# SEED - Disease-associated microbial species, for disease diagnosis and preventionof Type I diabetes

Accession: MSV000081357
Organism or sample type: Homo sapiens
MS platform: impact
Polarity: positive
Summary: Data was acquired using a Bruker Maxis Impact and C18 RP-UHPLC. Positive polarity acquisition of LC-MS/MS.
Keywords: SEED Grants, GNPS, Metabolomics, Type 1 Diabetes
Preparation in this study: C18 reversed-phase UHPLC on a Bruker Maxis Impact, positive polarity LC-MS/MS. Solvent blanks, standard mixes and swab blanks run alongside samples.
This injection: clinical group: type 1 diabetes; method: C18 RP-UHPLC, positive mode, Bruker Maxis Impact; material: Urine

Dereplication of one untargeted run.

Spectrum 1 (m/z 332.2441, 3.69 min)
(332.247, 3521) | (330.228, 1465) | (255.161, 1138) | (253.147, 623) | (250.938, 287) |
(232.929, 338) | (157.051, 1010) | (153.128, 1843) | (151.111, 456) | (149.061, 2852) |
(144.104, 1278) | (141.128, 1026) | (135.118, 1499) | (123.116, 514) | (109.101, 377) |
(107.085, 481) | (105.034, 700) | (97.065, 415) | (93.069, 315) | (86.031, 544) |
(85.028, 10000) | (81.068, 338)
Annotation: The ion is C17H34NO5+. Likely class: Fatty Acyls.
Peaks:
- 332.247 = C17H34NO5+ precursor
- 153.128 = C10H17O+
- 151.111 = C10H15O+
- 149.061 = C9H9O2+
- 141.128 = C9H17O+
- 107.085 = C8H11+
- 105.034 = C7H5O+
- 97.065 = C6H9O+
- 85.028 = C4H5O2+

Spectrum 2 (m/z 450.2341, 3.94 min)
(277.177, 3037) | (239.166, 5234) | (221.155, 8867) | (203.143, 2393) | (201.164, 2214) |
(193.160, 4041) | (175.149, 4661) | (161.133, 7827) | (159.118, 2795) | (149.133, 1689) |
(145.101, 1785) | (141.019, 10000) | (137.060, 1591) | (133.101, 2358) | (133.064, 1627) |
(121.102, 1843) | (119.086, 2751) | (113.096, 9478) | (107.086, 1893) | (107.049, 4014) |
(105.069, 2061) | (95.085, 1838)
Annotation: The ion is C20H36NO10+.
Peaks:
- 239.166 = C17H21N+•
- 221.155 = C14H21O2+
- 203.143 = C14H19O+
- 201.164 = C15H21+
- 193.160 = C13H21O+
- 175.149 = C13H19+
- 161.133 = C12H17+
- 149.133 = C11H17+
- 145.101 = C11H13+
- 141.019 = C6H5O4+
- 137.060 = C8H9O2+
- 133.101 = C10H13+
- 133.064 = C9H9O+
- 121.102 = C9H13+
- 119.086 = C9H11+
- 113.096 = C7H13O+
- 107.086 = C8H11+
- 107.049 = C7H7O+
- 105.069 = C8H9+
- 95.085 = C7H11+

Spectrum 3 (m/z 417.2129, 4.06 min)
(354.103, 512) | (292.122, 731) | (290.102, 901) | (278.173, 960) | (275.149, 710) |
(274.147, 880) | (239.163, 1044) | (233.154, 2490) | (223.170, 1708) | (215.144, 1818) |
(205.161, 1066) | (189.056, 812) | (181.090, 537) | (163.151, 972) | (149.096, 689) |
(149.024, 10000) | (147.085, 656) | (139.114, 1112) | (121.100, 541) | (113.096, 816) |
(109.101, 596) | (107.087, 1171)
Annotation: The ion is C20H33O9+. This ion alone may not settle the call.
Peaks:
- 275.149 = C13H23O6+
- 239.163 = C14H23O3+
- 233.154 = C15H21O2+
- 223.170 = C14H23O2+
- 215.144 = C15H19O+
- 149.096 = C10H13O+
- 149.024 = C8H5O3+
- 121.100 = C9H13+
- 113.096 = C7H13O+
- 109.101 = C8H13+

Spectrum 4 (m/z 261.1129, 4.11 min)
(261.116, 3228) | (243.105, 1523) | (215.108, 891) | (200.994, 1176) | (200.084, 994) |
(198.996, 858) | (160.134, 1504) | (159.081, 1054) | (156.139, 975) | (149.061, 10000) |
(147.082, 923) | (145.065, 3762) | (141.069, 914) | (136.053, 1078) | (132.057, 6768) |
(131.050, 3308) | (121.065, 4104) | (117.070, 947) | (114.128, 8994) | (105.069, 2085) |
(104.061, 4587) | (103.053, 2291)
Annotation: The ion is C15H17O4+. This ion alone may not settle the call.
Peaks:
- 261.116 = C15H17O4+ precursor
- 215.108 = C14H15O2+
- 159.081 = C11H11O+
- 149.061 = C9H9O2+
- 145.065 = C10H9O+
- 141.069 = C11H9+
- 132.057 = C9H8O+•
- 131.050 = C9H7O+
- 121.065 = C8H9O+
- 117.070 = C9H9+
- 105.069 = C8H9+
- 104.061 = C8H8+•
- 103.053 = C8H7+

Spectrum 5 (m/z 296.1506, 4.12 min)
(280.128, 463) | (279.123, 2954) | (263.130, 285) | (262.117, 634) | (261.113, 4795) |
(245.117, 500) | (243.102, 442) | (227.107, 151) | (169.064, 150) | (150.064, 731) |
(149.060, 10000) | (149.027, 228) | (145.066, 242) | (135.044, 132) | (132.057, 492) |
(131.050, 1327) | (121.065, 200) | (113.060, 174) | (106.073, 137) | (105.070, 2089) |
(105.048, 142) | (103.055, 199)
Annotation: Likely formula C15H18O5 ([M+NH4]+, ion C15H22NO5+).
Structure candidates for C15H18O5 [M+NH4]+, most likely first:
- CC(CC(=O)CC(C)c1ccc(C(=O)O)cc1)C(=O)O (in silico) 0.12
- other 0.88
Peaks:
- 279.123 = C15H19O5+
- 261.113 = C15H17O4+
- 243.102 = C15H15O3+
- 149.060 = C9H9O2+
- 131.050 = C9H7O+
- 105.070 = C8H9+

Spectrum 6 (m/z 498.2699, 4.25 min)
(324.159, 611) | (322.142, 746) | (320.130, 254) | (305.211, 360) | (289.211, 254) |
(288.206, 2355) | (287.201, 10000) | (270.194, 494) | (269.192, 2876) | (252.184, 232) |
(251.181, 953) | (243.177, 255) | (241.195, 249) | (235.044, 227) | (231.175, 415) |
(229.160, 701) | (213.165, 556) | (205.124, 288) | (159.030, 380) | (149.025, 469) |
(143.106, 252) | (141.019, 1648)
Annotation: Likely formula C25H36O9 ([M+NH4]+, ion C25H40NO9+).
Structure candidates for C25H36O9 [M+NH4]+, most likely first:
- 11-Oxo-androsterone glucuronide, CC12CC(=O)C3C(CCC4CC(OC5OC(C(=O)O)C(O)C(O)C5O)CCC43C)C1CCC2=O 0.14
- other 0.86
Peaks:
- 287.201 = C19H27O2+
- 269.192 = C19H25O+
- 231.175 = C16H23O+
- 213.165 = C16H21+
- 141.019 = C6H5O4+

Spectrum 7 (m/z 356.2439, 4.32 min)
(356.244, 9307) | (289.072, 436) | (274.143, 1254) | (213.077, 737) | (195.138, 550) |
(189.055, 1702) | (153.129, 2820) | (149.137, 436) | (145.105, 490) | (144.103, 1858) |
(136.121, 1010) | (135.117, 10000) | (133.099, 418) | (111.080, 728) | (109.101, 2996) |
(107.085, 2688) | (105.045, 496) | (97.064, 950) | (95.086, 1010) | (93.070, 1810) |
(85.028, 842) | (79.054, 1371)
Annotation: The ion is C19H34NO5+.
Peaks:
- 356.244 = C19H34NO5+ precursor
- 195.138 = C12H19O2+
- 189.055 = C11H9O3+
- 144.103 = C7H14NO2+
- 135.117 = C10H15+
- 111.080 = C7H11O+
- 109.101 = C8H13+
- 107.085 = C8H11+
- 95.086 = C7H11+
- 93.070 = C7H9+
- 85.028 = C4H5O2+
- 79.054 = C6H7+

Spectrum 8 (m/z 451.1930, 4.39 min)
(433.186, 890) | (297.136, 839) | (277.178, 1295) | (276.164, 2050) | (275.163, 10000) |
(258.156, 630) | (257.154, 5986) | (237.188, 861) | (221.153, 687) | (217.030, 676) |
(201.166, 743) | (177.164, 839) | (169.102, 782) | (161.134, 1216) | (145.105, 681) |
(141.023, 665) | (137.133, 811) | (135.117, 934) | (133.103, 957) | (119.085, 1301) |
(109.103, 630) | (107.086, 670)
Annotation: Likely formula C21H32O9 ([M+Na]+, ion C21H32NaO9+).
Peaks:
- 277.178 = C15H26NaO3+
- 275.163 = C15H24NaO3+
- 257.154 = C17H21O2+
- 221.153 = C12H22NaO2+
- 177.164 = C13H21+
- 169.102 = C13H13+
- 137.133 = C10H17+
- 135.117 = C10H15+
- 119.085 = C9H11+
- 107.086 = C8H11+

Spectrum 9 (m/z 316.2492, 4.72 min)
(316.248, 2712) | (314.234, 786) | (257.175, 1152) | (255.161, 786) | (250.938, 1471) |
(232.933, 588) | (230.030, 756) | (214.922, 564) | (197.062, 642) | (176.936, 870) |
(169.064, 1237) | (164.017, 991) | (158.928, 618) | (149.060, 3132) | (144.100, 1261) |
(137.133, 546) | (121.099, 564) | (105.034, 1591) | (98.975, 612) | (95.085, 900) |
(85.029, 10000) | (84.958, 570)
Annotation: The ion is C17H34NO4+. Likely class: Fatty Acyls.
Peaks:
- 316.248 = C17H34NO4+ precursor
- 257.175 = C14H25O4+
- 149.060 = C9H9O2+
- 137.133 = C10H17+
- 105.034 = C7H5O+
- 85.029 = C4H5O2+

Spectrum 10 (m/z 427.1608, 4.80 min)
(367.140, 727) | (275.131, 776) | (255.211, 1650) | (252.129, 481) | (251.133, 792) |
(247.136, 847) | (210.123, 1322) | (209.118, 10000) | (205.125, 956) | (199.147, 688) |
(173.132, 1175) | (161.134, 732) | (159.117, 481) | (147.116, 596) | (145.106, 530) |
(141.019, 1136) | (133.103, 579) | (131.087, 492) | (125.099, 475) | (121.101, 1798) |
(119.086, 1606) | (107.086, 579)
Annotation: The ion is C20H27O10+.
Peaks:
- 367.140 = C18H23O8+
- 209.118 = C12H17O3+
- 199.147 = C15H19+
- 159.117 = C12H15+
- 141.019 = C6H5O4+
- 131.087 = C10H11+
- 121.101 = C9H13+
- 119.086 = C9H11+
- 107.086 = C8H11+

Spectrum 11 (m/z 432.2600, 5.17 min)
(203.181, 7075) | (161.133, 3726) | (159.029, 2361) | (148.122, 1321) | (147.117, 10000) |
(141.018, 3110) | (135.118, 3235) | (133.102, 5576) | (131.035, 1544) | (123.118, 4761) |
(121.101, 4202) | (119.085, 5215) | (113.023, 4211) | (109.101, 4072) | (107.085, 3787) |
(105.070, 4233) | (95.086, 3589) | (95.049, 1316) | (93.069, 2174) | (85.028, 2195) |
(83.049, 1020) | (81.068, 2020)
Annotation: Likely formula C21H34O8 ([M+NH4]+, ion C21H38NO8+).
Peaks:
- 203.181 = C15H23+
- 161.133 = C12H17+
- 159.029 = C6H7O5+
- 147.117 = C11H15+
- 141.018 = C6H5O4+
- 135.118 = C10H15+
- 133.102 = C10H13+
- 131.035 = C5H7O4+
- 121.101 = C9H13+
- 119.085 = C9H11+
- 113.023 = C5H5O3+
- 109.101 = C8H13+
- 107.085 = C8H11+
- 105.070 = C8H9+
- 95.086 = C7H11+
- 95.049 = C6H7O+
- 93.069 = C7H9+
- 85.028 = C4H5O2+
- 83.049 = C5H7O+
